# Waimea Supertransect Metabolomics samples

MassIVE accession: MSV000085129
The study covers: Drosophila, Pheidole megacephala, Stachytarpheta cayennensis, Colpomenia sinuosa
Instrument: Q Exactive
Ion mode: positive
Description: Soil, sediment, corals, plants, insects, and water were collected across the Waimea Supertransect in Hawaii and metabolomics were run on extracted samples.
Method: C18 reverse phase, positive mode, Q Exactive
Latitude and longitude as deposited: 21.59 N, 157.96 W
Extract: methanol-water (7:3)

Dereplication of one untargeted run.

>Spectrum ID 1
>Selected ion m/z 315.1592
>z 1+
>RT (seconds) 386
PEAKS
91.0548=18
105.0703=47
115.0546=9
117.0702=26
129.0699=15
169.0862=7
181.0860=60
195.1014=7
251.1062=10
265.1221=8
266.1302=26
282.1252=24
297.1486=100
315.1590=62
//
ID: Ion formula C19H23O4+; adduct and structure open.
Peak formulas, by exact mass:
- 315.1590: precursor
- 297.1486: C19H21O3+ (H2O lost)
- 282.1252: C18H18O3+•
- 266.1302: C18H18O2+•
- 265.1221: C18H17O2+ (CH6O2 lost)
- 251.1062: C17H15O2+ (C2H8O2 lost)
- 195.1014: C11H15O3+ (C8H8O lost)
- 181.0860: C10H13O3+ (C9H10O lost)
- 169.0862: C9H13O3+ (C10H10O lost)
- 129.0699: C10H9+ (C9H14O4 lost)
- 117.0702: C9H9+ (C10H14O4 lost)
- 115.0546: C9H7+
- 105.0703: C8H9+
- 91.0548: C7H7+

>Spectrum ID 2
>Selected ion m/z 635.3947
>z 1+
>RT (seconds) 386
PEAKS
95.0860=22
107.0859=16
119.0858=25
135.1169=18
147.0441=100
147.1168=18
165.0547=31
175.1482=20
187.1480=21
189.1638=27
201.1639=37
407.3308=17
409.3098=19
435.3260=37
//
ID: C39H55O7+; most likely C39H54O7 as [M+H]+. No structure assigned.
Peak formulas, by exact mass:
- 435.3260: C30H43O2+
- 409.3098: C28H41O2+
- 407.3308: C29H43O+
- 201.1639: C15H21+
- 189.1638: C14H21+
- 187.1480: C14H19+
- 175.1482: C13H19+
- 165.0547: C9H9O3+
- 147.1168: C11H15+
- 147.0441: C9H7O2+
- 135.1169: C10H15+
- 119.0858: C9H11+
- 107.0859: C8H11+
- 95.0860: C7H11+

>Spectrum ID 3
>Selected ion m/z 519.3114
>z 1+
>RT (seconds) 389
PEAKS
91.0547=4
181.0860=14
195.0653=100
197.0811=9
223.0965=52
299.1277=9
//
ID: Tentative composition C33H43O5+.
Peak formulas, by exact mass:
- 299.1277: C18H19O4+
- 223.0965: C12H15O4+
- 197.0811: C10H13O4+
- 195.0653: C10H11O4+
- 181.0860: C10H13O3+
- 91.0547: C7H7+

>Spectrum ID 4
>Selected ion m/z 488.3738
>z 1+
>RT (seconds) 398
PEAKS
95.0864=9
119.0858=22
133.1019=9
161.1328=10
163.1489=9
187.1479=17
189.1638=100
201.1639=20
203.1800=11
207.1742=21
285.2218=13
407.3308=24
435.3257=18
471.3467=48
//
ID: Ion formula C30H50NO4+; adduct and structure open. Class: Prenol lipids.
Peak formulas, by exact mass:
- 471.3467: C30H47O4+ (NH3 lost)
- 435.3257: C30H43O2+ (2 H2O + NH3 lost)
- 407.3308: C29H43O+ (CH7NO3 lost)
- 285.2218: C20H29O+
- 207.1742: C14H23O+
- 203.1800: C15H23+
- 201.1639: C15H21+
- 189.1638: C14H21+
- 187.1479: C14H19+
- 163.1489: C12H19+
- 161.1328: C12H17+
- 133.1019: C10H13+
- 119.0858: C9H11+
- 95.0864: C7H11+

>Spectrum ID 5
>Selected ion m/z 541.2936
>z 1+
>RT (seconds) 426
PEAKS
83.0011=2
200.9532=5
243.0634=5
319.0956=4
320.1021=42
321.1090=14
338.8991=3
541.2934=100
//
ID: Unknown.

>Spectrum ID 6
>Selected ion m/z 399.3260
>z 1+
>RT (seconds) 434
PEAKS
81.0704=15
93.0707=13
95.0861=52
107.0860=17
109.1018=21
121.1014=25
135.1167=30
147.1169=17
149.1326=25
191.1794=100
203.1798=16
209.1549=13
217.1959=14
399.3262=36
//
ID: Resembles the [M+H-2H2O]+ spectrum of Obeticholic acid (CCC1C(O)C2C3CCC(C(C)CCC(=O)O)C3(C)CCC2C2(C)CCC(O)CC12, m/z 385.3101); the precursor differs by +CH2. Ion formula C27H43O2+. Most simply one more CH2 (methylated form or homolog), position undetermined. The link is tentative.
Peak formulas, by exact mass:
- 399.3262: precursor
- 217.1959: C16H25+ (C11H18O2 lost)
- 209.1549: C13H21O2+ (C14H22 lost)
- 203.1798: C15H23+ (C12H20O2 lost)
- 191.1794: C14H23+
- 149.1326: C11H17+
- 147.1169: C11H15+
- 135.1167: C10H15+
- 121.1014: C9H13+
- 109.1018: C8H13+
- 107.0860: C8H11+
- 95.0861: C7H11+
- 93.0707: C7H9+
- 81.0704: C6H9+

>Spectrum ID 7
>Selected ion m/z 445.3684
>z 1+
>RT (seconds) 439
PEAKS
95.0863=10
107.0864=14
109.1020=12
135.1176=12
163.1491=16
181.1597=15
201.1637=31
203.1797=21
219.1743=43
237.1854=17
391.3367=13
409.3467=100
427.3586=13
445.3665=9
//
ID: Ion formula C29H49O3+; adduct and structure open.
Peak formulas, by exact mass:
- 445.3665: precursor
- 427.3586: C29H47O2+ (H2O lost)
- 409.3467: C29H45O+ (2 H2O lost)
- 391.3367: C29H43+ (3 H2O lost)
- 237.1854: C15H25O2+
- 219.1743: C15H23O+
- 203.1797: C15H23+
- 201.1637: C15H21+
- 181.1597: C12H21O+
- 163.1491: C12H19+
- 135.1176: C10H15+
- 109.1020: C8H13+
- 107.0864: C8H11+
- 95.0863: C7H11+

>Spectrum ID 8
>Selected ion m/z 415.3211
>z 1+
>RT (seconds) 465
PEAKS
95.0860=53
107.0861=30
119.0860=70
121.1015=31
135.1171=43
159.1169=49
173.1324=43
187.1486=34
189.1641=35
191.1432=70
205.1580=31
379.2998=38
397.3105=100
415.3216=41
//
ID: Level 3: related to the [M+H-2H2O]+ ion of Obeticholic acid, CCC1C(O)C2C3CCC(C(C)CCC(=O)O)C3(C)CCC2C2(C)CCC(O)CC12, with +CH2O (+30.0106 Da). Ion formula C27H43O3+. The scaffold is a hypothesis.
Peak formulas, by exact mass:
- 415.3216: precursor
- 191.1432: C13H19O+
- 189.1641: C14H21+
- 187.1486: C14H19+
- 173.1324: C13H17+
- 159.1169: C12H15+
- 135.1171: C10H15+
- 121.1015: C9H13+
- 119.0860: C9H11+
- 107.0861: C8H11+
- 95.0860: C7H11+

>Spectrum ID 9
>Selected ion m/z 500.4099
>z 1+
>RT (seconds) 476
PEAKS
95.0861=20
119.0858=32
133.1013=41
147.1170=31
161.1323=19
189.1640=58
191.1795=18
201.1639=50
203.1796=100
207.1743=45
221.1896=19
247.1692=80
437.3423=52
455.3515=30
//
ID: Ion formula C32H54NO3+; adduct and structure open.
Peak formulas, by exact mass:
- 455.3515: C30H47O3+ (C2H7N lost)
- 437.3423: C30H45O2+ (C2H9NO lost)
- 247.1692: C16H23O2+
- 221.1896: C15H25O+
- 207.1743: C14H23O+
- 203.1796: C15H23+
- 201.1639: C15H21+
- 191.1795: C14H23+
- 189.1640: C14H21+
- 161.1323: C12H17+
- 147.1170: C11H15+
- 133.1013: C10H13+
- 119.0858: C9H11+
- 95.0861: C7H11+

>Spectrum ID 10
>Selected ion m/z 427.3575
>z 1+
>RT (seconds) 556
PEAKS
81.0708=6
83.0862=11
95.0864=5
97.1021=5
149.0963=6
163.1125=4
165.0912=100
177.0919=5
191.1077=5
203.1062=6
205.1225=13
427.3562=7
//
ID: Ion formula C29H47O2+; adduct and structure open. Class: Prenol lipids.
Peak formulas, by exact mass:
- 427.3562: precursor
- 205.1225: C13H17O2+
- 203.1062: C13H15O2+
- 191.1077: C12H15O2+
- 177.0919: C11H13O2+
- 165.0912: C10H13O2+
- 163.1125: C11H15O+
- 149.0963: C10H13O+
- 97.1021: C7H13+
- 95.0864: C7H11+
- 83.0862: C6H11+
- 81.0708: C6H9+

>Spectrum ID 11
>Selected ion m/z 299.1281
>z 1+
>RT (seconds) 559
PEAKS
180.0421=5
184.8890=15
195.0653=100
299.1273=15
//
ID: C18H19O4+; most likely C18H18O4 as [M+H]+. No structure assigned.
Peak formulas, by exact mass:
- 299.1273: precursor
- 195.0653: C10H11O4+ (C8H8 lost)

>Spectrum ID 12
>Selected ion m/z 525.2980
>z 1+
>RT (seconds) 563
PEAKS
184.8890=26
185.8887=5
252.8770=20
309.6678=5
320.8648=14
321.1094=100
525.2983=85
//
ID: No annotation.

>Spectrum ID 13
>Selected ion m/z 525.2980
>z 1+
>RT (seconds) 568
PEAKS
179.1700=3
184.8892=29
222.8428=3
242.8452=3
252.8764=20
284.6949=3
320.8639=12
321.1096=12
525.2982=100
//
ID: Not annotated.

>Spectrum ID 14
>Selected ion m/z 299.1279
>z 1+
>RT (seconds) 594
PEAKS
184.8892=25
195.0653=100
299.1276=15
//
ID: C18H19O4+; most likely C18H18O4 as [M+H]+. No structure assigned.
Peak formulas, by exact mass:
- 299.1276: precursor
- 195.0653: C10H11O4+ (C8H8 lost)
